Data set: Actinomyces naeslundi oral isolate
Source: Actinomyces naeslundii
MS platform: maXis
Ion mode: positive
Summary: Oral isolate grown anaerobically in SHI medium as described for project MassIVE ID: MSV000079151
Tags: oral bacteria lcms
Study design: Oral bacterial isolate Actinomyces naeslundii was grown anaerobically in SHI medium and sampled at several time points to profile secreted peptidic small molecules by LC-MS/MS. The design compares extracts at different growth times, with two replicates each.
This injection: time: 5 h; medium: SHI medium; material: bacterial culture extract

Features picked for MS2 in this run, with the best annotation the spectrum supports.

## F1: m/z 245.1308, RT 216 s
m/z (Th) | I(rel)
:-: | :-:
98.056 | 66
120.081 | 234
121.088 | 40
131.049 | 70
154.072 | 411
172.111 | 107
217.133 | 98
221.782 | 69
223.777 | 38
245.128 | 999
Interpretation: Ion formula C14H17N2O2+; adduct and structure open. Estimated probability 0.91.
Chance of each structure for C14H16N2O2 [M+H]+: cyclo(L-Phe-D-Pro), O=C1NC(Cc2ccccc2)C(=O)N2CCCC12 34% | something else 66%
Fragment ions: 120.081 C8H10N+ | 131.049 C9H7O+ | 154.072 C7H10N2O2+• | 172.111 C12H14N+ | 217.133 C13H17N2O+ | 245.128 precursor

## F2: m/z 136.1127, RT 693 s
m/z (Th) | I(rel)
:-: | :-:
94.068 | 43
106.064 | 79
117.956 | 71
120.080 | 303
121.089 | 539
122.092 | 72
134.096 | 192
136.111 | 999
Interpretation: Ion formula C9H14N+; adduct and structure open. Class: Pyridines and derivatives. Estimated probability 1.00.
Fragment ions: 106.064 C7H8N+ | 120.080 C8H10N+ | 121.089 C8H11N+• | 136.111 precursor

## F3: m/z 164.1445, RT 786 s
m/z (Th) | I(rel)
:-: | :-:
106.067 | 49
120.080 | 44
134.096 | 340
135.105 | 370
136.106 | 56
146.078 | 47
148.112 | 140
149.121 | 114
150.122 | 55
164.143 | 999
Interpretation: Likely formula C11H17N ([M+H]+, ion C11H18N+). Estimated probability 0.97.
Fragment ions: 120.080 C8H10N+ | 134.096 C9H12N+ | 135.105 C9H13N+• | 148.112 C10H14N+ | 164.143 precursor

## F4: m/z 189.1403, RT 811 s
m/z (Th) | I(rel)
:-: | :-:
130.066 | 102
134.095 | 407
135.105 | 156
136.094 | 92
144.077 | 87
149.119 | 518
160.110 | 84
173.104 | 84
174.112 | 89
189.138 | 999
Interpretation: Ion formula C12H17N2+; adduct and structure open. Estimated probability 0.99.
Fragment ions: 134.095 C9H12N+ | 135.105 C9H13N+• | 149.119 C10H15N+• | 189.138 precursor

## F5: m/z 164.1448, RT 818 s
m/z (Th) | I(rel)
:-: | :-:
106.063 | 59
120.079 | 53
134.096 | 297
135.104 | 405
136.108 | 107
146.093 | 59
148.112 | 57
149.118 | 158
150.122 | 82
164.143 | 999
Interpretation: Likely formula C11H17N ([M+H]+, ion C11H18N+). Estimated probability 0.98.
Fragment ions: 134.096 C9H12N+ | 135.104 C9H13N+• | 148.112 C10H14N+ | 149.118 C10H15N+• | 164.143 precursor
